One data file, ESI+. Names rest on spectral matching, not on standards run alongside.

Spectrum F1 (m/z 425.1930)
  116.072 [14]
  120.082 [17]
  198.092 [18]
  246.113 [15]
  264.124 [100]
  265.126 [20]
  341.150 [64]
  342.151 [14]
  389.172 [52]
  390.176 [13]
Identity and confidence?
C20H29N2O8+; most likely C20H28N2O8 as [M+H]+. No structure assigned. Class: Carboxylic acids and derivatives. Estimated probability 0.99. Eluted at 2.7 min.
Candidates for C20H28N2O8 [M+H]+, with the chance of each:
  O=C(CNC(Cc1ccccc1)C(=O)N1CCCC1C(=O)O)C(O)C(O)C(O)CO (in silico): 0.19
  O=C(O)C1CCCN1C(=O)C(Cc1ccccc1)NCC1(O)OC(CO)C(O)C1O (in silico): 0.04
  something else: 0.77

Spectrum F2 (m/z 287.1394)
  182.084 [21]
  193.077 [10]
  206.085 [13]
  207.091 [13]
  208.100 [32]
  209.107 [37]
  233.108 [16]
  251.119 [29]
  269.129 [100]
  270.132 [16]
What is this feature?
C16H19N2O3+; most likely C16H18N2O3 as [M+H]+. No structure assigned. Class: Harmala alkaloids. Estimated probability 1.00. Eluted at 3.1 min.
Candidates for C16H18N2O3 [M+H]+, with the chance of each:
  5-(9H-pyrido[3,4-b]indol-1-yl)pentane-1,2,5-triol, OCC(O)CCC(O)c1nccc2c1[nH]c1ccccc12 (in silico): 0.07
  CC(C(O)CO)C(O)c1nccc2c1[nH]c1ccccc12 (in silico): 0.05
  OCC(O)C(O)CCc1nccc2c1[nH]c1ccccc12 (in silico): 0.03
  something else: 0.85

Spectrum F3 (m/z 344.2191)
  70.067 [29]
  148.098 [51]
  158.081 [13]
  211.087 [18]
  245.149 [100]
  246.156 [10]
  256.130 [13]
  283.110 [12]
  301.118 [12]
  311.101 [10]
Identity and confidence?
C16H30N3O5+; most likely C16H29N3O5 as [M+H]+. No structure assigned. Class: Carboxylic acids and derivatives. Estimated probability 0.94. Eluted at 3.1 min.

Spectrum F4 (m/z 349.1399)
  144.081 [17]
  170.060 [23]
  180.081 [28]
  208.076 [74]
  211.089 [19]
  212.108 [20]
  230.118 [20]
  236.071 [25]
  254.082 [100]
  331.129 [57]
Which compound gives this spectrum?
C17H21N2O6+; most likely C17H20N2O6 as [M+H]+. No structure assigned. Estimated probability 0.74. Eluted at 3.0 min.

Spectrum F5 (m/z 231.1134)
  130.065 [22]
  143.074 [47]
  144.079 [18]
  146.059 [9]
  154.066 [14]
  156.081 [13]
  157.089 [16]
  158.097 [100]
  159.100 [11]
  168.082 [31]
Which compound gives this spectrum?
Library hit: Tetrahydroharman-3-carboxylic acid; C13H14N2O2; [M+H]+; CC1NC(C(=O)O)Cc2c1[nH]c1ccccc21. (Alkaloids and derivatives / Harmala alkaloids). Eluted at 1.7 min.

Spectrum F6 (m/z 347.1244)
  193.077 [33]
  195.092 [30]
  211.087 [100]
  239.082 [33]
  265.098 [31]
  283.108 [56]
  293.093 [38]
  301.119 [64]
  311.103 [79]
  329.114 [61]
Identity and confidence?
C17H19N2O6+; most likely C17H18N2O6 as [M+H]+. No structure assigned. Estimated probability 0.99. Eluted at 2.7 min.
Candidates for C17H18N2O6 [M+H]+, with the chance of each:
  O=C(O)c1cc2c([nH]c3ccccc32)c(C(O)CC(O)C(O)CO)n1 (in silico): 0.14
  something else: 0.86

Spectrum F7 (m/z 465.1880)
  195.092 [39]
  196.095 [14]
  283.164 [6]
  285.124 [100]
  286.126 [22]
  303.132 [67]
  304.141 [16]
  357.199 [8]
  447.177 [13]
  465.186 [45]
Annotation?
C22H29N2O9+; most likely C22H28N2O9 as [M+H]+. No structure assigned. Class: Harmala alkaloids. Estimated probability 0.95. Eluted at 2.4 min.

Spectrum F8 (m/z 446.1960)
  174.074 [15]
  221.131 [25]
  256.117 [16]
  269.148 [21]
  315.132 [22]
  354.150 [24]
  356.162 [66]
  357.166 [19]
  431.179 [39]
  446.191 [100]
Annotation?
Unassigned. Eluted at 2.0 min.

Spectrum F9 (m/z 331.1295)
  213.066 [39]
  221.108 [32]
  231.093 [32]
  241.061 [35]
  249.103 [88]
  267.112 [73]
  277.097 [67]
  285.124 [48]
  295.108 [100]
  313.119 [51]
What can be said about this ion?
C17H19N2O5+; most likely C17H18N2O5 as [M+H]+. No structure assigned. Class: Harmala alkaloids. Estimated probability 0.99. Eluted at 3.2 min.

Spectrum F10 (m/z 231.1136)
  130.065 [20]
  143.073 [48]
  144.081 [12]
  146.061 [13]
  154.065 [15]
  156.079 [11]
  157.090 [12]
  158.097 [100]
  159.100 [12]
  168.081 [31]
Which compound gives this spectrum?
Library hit: Tetrahydroharman-3-carboxylic acid; C13H14N2O2; [M+H]+; CC1NC(C(=O)O)Cc2c1[nH]c1ccccc21. Class: Alkaloids and derivatives / Harmala alkaloids. Eluted at 2.4 min.

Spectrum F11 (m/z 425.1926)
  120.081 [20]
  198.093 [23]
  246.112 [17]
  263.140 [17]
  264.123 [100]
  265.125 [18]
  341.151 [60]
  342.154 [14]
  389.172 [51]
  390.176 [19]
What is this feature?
C20H29N2O8+; most likely C20H28N2O8 as [M+H]+. No structure assigned. Class: Carboxylic acids and derivatives. Estimated probability 0.99. Eluted at 2.7 min.
Candidates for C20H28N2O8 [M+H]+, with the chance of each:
  O=C(CNC(Cc1ccccc1)C(=O)N1CCCC1C(=O)O)C(O)C(O)C(O)CO (in silico): 0.19
  O=C(O)C1CCCN1C(=O)C(Cc1ccccc1)NCC1(O)OC(CO)C(O)C1O (in silico): 0.04
  something else: 0.77

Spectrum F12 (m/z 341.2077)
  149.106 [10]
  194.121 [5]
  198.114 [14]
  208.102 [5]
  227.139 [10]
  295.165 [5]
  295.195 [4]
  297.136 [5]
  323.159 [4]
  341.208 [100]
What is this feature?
Unknown. Eluted at 2.6 min.

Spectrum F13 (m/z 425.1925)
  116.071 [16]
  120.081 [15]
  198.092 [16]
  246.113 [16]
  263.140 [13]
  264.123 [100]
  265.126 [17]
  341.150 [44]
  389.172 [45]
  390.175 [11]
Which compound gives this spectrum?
C20H29N2O8+; most likely C20H28N2O8 as [M+H]+. No structure assigned. Class: Carboxylic acids and derivatives. Estimated probability 0.99. Eluted at 3.1 min.
Candidates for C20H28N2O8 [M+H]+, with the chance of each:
  O=C(CNC(Cc1ccccc1)C(=O)N1CCCC1C(=O)O)C(O)C(O)C(O)CO (in silico): 0.19
  O=C(O)C1CCCN1C(=O)C(Cc1ccccc1)NCC1(O)OC(CO)C(O)C1O (in silico): 0.04
  something else: 0.77

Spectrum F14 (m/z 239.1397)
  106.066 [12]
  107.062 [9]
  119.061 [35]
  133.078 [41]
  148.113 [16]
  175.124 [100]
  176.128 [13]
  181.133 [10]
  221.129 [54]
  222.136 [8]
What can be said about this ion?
C12H19N2O3+; most likely C12H18N2O3 as [M+H]+. No structure assigned. Class: Carboxylic acids and derivatives. Estimated probability 0.96. Eluted at 2.9 min.

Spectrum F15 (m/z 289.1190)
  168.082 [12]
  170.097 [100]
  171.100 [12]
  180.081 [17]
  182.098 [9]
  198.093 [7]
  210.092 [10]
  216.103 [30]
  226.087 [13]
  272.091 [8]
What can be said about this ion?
C15H17N2O4+; most likely C15H16N2O4 as [M+H]+. No structure assigned. Estimated probability 0.99. Eluted at 2.5 min.
Candidates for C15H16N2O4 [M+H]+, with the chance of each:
  O=C(O)CCC1NC(C(=O)O)Cc2c1[nH]c1ccccc21: 0.49
  O=C(O)CCC1(C(=O)O)NCCc2c1[nH]c1ccccc21: 0.09
  something else: 0.42

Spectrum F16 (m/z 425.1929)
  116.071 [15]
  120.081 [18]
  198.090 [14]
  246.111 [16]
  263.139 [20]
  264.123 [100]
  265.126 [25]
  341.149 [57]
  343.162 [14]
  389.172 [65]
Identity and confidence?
C20H29N2O8+; most likely C20H28N2O8 as [M+H]+. No structure assigned. Class: Carboxylic acids and derivatives. Estimated probability 0.97. Eluted at 2.3 min.
Candidates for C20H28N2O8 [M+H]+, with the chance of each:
  O=C(CNC(Cc1ccccc1)C(=O)N1CCCC1C(=O)O)C(O)C(O)C(O)CO (in silico): 0.19
  O=C(O)C1CCCN1C(=O)C(Cc1ccccc1)NCC1(O)OC(CO)C(O)C1O (in silico): 0.04
  something else: 0.77

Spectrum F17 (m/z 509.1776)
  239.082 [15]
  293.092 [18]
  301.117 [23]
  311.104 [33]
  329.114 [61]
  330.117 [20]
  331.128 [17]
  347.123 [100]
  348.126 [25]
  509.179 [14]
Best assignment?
No confident match or formula. Eluted at 2.6 min.

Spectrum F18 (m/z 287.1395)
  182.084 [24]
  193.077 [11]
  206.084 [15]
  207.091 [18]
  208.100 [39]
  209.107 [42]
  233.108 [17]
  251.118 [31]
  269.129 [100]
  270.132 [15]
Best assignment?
C16H19N2O3+; most likely C16H18N2O3 as [M+H]+. No structure assigned. Class: Harmala alkaloids. Estimated probability 1.00. Eluted at 3.1 min.
Candidates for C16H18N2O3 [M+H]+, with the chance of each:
  5-(9H-pyrido[3,4-b]indol-1-yl)pentane-1,2,5-triol, OCC(O)CCC(O)c1nccc2c1[nH]c1ccccc12 (in silico): 0.07
  CC(C(O)CO)C(O)c1nccc2c1[nH]c1ccccc12 (in silico): 0.05
  OCC(O)C(O)CCc1nccc2c1[nH]c1ccccc12 (in silico): 0.03
  something else: 0.85

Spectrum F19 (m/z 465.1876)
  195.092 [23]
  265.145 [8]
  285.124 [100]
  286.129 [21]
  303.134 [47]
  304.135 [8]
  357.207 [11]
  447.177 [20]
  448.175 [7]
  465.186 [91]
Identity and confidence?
C22H29N2O9+; most likely C22H28N2O9 as [M+H]+. No structure assigned. Class: Harmala alkaloids. Estimated probability 0.92. Eluted at 1.8 min.

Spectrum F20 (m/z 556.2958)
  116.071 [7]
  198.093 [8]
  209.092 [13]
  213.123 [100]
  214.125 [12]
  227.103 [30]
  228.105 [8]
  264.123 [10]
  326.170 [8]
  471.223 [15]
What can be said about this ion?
Unknown. Eluted at 3.1 min.

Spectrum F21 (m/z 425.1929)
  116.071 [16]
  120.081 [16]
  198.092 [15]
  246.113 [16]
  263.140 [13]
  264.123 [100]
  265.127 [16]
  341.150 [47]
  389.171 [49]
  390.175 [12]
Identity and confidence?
C20H29N2O8+; most likely C20H28N2O8 as [M+H]+. No structure assigned. Class: Carboxylic acids and derivatives. Estimated probability 0.99. Eluted at 3.0 min.
Candidates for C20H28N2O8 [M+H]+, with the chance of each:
  O=C(CNC(Cc1ccccc1)C(=O)N1CCCC1C(=O)O)C(O)C(O)C(O)CO (in silico): 0.19
  O=C(O)C1CCCN1C(=O)C(Cc1ccccc1)NCC1(O)OC(CO)C(O)C1O (in silico): 0.04
  something else: 0.77

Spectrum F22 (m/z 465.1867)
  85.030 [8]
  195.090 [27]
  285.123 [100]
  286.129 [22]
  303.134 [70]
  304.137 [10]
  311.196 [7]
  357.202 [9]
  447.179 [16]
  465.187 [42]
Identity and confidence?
C22H29N2O9+; most likely C22H28N2O9 as [M+H]+. No structure assigned. Estimated probability 0.94. Eluted at 2.4 min.

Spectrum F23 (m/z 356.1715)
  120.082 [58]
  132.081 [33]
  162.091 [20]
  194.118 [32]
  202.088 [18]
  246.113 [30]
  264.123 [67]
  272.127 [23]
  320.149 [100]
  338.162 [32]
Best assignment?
C17H26NO7+; most likely C17H25NO7 as [M+H]+. No structure assigned. Class: Carboxylic acids and derivatives. Estimated probability 0.96. Eluted at 3.2 min.

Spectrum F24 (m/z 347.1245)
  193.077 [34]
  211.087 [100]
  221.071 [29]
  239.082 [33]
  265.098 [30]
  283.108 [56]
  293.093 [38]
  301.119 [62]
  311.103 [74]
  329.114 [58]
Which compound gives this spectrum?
Composition C17H19N2O6+; not identified further. Estimated probability 1.00. Eluted at 2.7 min.

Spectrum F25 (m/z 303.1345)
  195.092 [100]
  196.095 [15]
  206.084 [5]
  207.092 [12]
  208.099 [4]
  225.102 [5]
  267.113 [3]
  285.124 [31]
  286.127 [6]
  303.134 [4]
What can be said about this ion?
Composition C16H19N2O4+; not identified further. Class: Harmala alkaloids. Estimated probability 1.00. Eluted at 2.0 min.

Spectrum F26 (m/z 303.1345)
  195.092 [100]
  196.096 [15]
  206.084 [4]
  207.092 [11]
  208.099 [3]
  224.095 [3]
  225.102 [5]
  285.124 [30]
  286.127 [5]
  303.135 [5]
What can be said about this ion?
Composition C16H19N2O4+; not identified further. Class: Harmala alkaloids. Estimated probability 1.00. Eluted at 2.3 min.

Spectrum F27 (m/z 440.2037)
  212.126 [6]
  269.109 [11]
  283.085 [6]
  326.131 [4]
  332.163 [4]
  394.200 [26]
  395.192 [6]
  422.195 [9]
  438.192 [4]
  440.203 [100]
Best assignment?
No confident match or formula. Eluted at 2.6 min.

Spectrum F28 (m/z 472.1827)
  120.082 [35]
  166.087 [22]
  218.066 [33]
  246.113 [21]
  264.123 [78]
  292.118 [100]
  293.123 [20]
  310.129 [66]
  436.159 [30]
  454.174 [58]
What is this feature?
Composition C21H30NO11+; not identified further. Estimated probability 0.94. Eluted at 3.4 min.

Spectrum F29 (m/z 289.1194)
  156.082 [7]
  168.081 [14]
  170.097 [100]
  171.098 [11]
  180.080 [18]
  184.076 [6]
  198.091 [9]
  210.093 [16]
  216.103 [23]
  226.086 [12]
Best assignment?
C15H17N2O4+; most likely C15H16N2O4 as [M+H]+. No structure assigned. Estimated probability 0.99. Eluted at 2.7 min.
Candidates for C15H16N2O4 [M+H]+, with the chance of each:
  O=C(O)CCC1NC(C(=O)O)Cc2c1[nH]c1ccccc21: 0.49
  O=C(O)CCC1(C(=O)O)NCCc2c1[nH]c1ccccc21: 0.09
  something else: 0.42

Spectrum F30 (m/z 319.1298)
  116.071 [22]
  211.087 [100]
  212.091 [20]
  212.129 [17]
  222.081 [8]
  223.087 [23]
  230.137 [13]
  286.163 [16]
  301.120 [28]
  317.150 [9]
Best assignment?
C16H19N2O5+; most likely C16H18N2O5 as [M+H]+. No structure assigned. Estimated probability 0.90. Eluted at 2.8 min.

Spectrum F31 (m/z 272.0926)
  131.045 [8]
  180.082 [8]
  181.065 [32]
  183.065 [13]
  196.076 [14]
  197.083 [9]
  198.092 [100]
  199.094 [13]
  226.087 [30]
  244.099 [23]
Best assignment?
C15H14NO4+; most likely C15H13NO4 as [M+H]+. No structure assigned. Estimated probability 0.91. Eluted at 3.3 min.

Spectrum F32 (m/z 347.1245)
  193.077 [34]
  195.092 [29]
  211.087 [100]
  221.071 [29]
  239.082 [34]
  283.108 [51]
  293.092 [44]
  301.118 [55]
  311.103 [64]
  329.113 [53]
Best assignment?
Composition C17H19N2O6+; not identified further. Estimated probability 1.00. Eluted at 2.6 min.

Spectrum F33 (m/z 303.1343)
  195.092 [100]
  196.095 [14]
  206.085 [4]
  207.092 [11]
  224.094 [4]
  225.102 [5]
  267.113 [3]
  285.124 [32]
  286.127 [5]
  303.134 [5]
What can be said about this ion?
Composition C16H19N2O4+; not identified further. Class: Harmala alkaloids. Estimated probability 1.00. Eluted at 2.0 min.

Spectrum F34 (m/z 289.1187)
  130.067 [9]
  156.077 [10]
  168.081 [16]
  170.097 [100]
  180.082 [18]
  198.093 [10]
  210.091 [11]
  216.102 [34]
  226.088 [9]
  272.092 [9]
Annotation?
C15H17N2O4+; most likely C15H16N2O4 as [M+H]+. No structure assigned. Estimated probability 0.99. Eluted at 2.5 min.
Candidates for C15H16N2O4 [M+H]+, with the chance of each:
  O=C(O)CCC1NC(C(=O)O)Cc2c1[nH]c1ccccc21: 0.49
  O=C(O)CCC1(C(=O)O)NCCc2c1[nH]c1ccccc21: 0.09
  something else: 0.42

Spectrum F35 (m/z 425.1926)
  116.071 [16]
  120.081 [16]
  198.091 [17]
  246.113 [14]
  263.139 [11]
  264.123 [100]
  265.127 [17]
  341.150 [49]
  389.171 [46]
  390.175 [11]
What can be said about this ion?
C20H29N2O8+; most likely C20H28N2O8 as [M+H]+. No structure assigned. Class: Carboxylic acids and derivatives. Estimated probability 0.99. Eluted at 2.9 min.
Candidates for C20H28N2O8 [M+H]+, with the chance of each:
  O=C(CNC(Cc1ccccc1)C(=O)N1CCCC1C(=O)O)C(O)C(O)C(O)CO (in silico): 0.19
  O=C(O)C1CCCN1C(=O)C(Cc1ccccc1)NCC1(O)OC(CO)C(O)C1O (in silico): 0.04
  something else: 0.77

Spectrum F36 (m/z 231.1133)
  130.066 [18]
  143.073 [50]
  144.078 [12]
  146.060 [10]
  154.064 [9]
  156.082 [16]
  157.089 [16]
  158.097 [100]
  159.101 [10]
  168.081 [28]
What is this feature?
C13H14N2O2, seen as [M+H]+. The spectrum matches Tetrahydroharman-3-carboxylic acid, c1ccc2c3c([nH]c2c1)C(C)NC(C(=O)O)C3 (MSI level 2). Belongs to Alkaloids and derivatives > Harmala alkaloids. Eluted at 2.7 min.

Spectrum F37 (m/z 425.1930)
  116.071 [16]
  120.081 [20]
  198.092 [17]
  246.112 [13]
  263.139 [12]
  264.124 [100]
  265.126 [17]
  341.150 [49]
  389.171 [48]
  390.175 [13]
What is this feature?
C20H29N2O8+; most likely C20H28N2O8 as [M+H]+. No structure assigned. Class: Carboxylic acids and derivatives. Estimated probability 0.99. Eluted at 2.9 min.
Candidates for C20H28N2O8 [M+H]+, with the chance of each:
  O=C(CNC(Cc1ccccc1)C(=O)N1CCCC1C(=O)O)C(O)C(O)C(O)CO (in silico): 0.19
  O=C(O)C1CCCN1C(=O)C(Cc1ccccc1)NCC1(O)OC(CO)C(O)C1O (in silico): 0.04
  something else: 0.77

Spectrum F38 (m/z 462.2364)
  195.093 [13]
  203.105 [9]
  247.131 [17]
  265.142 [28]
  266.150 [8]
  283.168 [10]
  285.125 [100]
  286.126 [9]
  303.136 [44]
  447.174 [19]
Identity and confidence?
No annotation. Eluted at 2.0 min.

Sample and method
Source given for the study: food metagenome
Acquired on: maXis
Run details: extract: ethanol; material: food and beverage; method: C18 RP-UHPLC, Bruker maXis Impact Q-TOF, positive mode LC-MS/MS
Title: Global Foodomics dataset 3500
Keywords: food
